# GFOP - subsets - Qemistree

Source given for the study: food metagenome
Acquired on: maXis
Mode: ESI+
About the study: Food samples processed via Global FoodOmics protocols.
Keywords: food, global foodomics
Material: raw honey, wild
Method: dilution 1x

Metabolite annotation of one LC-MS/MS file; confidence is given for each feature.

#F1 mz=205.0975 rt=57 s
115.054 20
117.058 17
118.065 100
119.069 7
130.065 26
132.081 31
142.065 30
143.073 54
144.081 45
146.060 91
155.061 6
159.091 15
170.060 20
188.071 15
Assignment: [M+H]+, C11H12N2O2, NC(Cc1c[nH]c2ccccc12)C(=O)O, Tryptophan [level 2]

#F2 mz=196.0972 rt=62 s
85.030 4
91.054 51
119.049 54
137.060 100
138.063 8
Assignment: Composition C10H14NO3+; not identified further. (p = 1.00)

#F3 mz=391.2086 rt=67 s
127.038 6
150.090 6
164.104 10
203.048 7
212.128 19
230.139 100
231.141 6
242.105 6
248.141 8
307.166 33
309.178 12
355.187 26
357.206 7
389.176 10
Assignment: Likely formula C17H30N2O8 ([M+H]+, ion C17H31N2O8+). (p = 0.90).
Possible structures for C17H30N2O8 [M+H]+ (probability): CC(C)CC(NCC(=O)C(O)C(O)C(O)CO)C(=O)N1CCCC1C(=O)O (in silico): 17%; CCC(C)C(NCC(=O)C(O)C(O)C(O)CO)C(=O)N1CCCC1C(=O)O (in silico): 3%; none of these: 80%

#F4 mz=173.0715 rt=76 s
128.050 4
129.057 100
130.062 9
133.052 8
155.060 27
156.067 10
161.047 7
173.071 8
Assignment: Likely formula C10H8N2O ([M+H]+, ion C10H9N2O+). (p = 0.98).
Possible structures for C10H8N2O [M+H]+ (probability): 4-quinolylaldoxime, ON=Cc1ccnc2ccccc12: 9%; N-(quinolin-6-ylmethylidene)hydroxylamine, ON=Cc1ccc2ncccc2c1: 6%; none of these: 85%

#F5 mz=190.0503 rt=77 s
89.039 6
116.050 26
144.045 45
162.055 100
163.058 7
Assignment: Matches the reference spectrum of Kynurenic acid. Formula C10H7NO3, ion [M+H]+, structure c1(C(=O)O)cc(=O)c2ccccc2[nH]1. Could also be 1-oxo-1,2-dihydroisoquinoline-3-carboxylic acid (O=C(O)c1cc2ccccc2c(=O)[nH]1).

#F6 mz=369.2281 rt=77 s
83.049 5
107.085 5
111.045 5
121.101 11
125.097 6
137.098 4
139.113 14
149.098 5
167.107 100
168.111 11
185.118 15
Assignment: Composition C20H33O6+; not identified further. (p = 1.00)

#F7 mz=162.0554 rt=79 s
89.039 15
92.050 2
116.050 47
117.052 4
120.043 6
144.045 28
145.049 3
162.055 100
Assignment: Composition C9H8NO2+; not identified further. May be an in-source fragment. (p = 1.00)

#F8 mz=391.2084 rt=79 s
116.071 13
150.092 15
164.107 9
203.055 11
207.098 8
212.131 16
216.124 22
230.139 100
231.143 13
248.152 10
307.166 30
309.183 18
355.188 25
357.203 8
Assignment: Likely formula C17H30N2O8 ([M+H]+, ion C17H31N2O8+). (p = 0.90).
Possible structures for C17H30N2O8 [M+H]+ (probability): CC(C)CC(NCC(=O)C(O)C(O)C(O)CO)C(=O)N1CCCC1C(=O)O (in silico): 17%; CCC(C)C(NCC(=O)C(O)C(O)C(O)CO)C(=O)N1CCCC1C(=O)O (in silico): 3%; none of these: 80%

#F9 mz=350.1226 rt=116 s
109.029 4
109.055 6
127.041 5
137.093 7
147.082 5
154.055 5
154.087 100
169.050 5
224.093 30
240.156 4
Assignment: Not annotated.

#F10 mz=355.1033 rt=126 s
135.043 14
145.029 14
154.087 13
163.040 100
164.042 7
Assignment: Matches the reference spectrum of Chlorogenic Acid. Formula C16H18O9, ion [M+H]+, structure O=C(C=Cc1ccc(O)c(O)c1)OC1CC(O)(C(=O)O)CC(O)C1O. The spectrum does not separate it from Cryptochlorogenic acid (O=C(C=Cc1ccc(O)c(O)c1)OC1C(O)CC(O)(C(=O)O)CC1O).

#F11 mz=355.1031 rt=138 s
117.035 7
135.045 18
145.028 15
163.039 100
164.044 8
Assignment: Level 2: Chlorogenic Acid | C16H18O9 | [M+H]+ | OC1(C(=O)O)CC(O)C(O)C(OC(=O)C=Cc2ccc(O)c(O)c2)C1 The spectrum does not separate it from Cryptochlorogenic acid (O=C(C=Cc1ccc(O)c(O)c1)OC1C(O)CC(O)(C(=O)O)CC1O).

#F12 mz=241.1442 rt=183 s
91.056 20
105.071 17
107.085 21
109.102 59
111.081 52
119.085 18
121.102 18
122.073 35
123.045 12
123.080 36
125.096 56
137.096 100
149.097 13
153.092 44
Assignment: Likely formula C13H20O4 ([M+H]+, ion C13H21O4+). (p = 0.97)

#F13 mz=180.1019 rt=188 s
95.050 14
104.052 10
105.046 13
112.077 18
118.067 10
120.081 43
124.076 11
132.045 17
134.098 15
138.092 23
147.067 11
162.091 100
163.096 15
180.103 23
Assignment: Likely formula C10H13NO2 ([M+H]+, ion C10H14NO2+). (p = 0.92)

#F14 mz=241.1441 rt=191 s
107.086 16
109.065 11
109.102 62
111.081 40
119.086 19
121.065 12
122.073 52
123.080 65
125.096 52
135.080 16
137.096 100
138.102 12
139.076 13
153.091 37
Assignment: Likely formula C13H20O4 ([M+H]+, ion C13H21O4+). (p = 0.98)

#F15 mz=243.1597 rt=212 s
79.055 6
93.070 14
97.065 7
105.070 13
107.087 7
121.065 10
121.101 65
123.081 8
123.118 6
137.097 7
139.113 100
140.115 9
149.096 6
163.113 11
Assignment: Likely formula C13H22O4 ([M+H]+, ion C13H23O4+). (p = 0.92)

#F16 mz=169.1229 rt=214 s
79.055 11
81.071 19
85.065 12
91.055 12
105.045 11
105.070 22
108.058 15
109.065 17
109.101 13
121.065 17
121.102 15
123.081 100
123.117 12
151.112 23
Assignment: Likely formula C10H16O2 ([M+H]+, ion C10H17O2+). (p = 0.92).
Possible structures for C10H16O2 [M+H]+ (probability): 4-(hydroxymethyl)-3,5,5-trimethylcyclohex-2-en-1-one, CC1=CC(=O)CC(C)(C)C1CO: 35%; 5-(hydroxymethyl)-2,3,4,4-tetramethylcyclopent-2-en-1-one, CC1=C(C)C(C)(C)C(CO)C1=O: 4%; CC(C)C1=CC(=O)C(C)C1CO: 3%; none of these: 58%

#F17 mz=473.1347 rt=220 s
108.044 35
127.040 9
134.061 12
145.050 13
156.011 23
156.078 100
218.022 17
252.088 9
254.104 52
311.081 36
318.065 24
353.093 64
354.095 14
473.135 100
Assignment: Likely formula C18H24N4O9S ([M+H]+, ion C18H25N4O9S+). (p = 1.00).
Possible structures for C18H24N4O9S [M+H]+ (probability): COc1cc(NS(=O)(=O)c2ccc(NC3OC(CO)C(O)C(O)C3O)cc2)nc(OC)n1 (in silico): 18%; none of these: 82%

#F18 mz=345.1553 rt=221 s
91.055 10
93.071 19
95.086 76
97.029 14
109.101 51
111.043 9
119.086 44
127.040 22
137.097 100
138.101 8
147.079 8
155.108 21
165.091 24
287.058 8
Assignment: Composition C16H25O8+; not identified further. (p = 0.97)

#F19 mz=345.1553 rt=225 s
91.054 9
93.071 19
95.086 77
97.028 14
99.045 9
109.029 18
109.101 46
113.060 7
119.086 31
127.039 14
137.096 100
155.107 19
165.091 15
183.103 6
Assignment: Likely formula C16H24O8 ([M+H]+, ion C16H25O8+). (p = 0.71)

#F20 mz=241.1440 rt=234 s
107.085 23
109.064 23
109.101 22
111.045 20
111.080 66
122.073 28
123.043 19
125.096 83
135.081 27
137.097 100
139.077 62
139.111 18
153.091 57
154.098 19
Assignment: Likely formula C13H20O4 ([M+H]+, ion C13H21O4+). (p = 0.96)

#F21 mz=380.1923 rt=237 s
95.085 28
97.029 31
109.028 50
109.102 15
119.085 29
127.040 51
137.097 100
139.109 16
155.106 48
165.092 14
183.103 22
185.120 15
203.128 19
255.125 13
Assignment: Likely formula C16H26O9 ([M+NH4]+, ion C16H30NO9+). (p = 0.97)

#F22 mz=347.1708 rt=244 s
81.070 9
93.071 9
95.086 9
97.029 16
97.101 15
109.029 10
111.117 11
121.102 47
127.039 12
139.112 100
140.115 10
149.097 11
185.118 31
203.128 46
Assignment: Composition C16H27O8+; not identified further. (p = 0.99)

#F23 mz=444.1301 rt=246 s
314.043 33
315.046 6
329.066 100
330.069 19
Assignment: No annotation.

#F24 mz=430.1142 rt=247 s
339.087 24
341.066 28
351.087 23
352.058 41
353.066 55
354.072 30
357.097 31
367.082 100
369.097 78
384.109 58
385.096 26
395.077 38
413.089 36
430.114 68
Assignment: Likely formula C21H19NO9 ([M+H]+, ion C21H20NO9+). (p = 0.99).
Possible structures for C21H19NO9 [M+H]+ (probability): COc1c(O)c(C2CCC(C(=O)O)N2)c2oc(-c3ccc(O)cc3)c(O)c(=O)c2c1O (in silico): 7%; COc1c(-c2ccc(O)c(O)c2)oc2cc(O)c(C3CCC(C(=O)O)N3)c(O)c2c1=O (in silico): 3%; none of these: 90%

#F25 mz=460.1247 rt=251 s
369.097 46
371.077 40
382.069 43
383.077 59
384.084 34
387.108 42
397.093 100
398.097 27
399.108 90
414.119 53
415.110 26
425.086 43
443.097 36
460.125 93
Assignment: Composition C22H22NO10+; not identified further. (p = 0.99)

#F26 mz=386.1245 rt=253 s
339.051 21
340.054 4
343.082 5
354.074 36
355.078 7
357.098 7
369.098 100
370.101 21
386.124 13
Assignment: Composition C20H20NO7+; not identified further. (p = 0.97)

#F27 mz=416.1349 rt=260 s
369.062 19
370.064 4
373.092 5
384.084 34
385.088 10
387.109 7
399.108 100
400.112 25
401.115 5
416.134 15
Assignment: Composition C21H22NO8+; not identified further. (p = 0.94)

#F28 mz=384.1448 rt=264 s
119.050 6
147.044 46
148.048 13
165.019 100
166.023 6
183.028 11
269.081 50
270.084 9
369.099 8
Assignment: Composition C21H22NO6+; not identified further. (p = 0.91)

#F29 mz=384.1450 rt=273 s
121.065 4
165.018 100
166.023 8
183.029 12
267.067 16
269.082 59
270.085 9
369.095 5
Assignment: Composition C21H22NO6+; not identified further. (p = 0.91)

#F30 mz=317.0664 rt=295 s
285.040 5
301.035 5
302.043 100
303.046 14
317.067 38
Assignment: Composition C16H13O7+; not identified further. (p = 1.00)
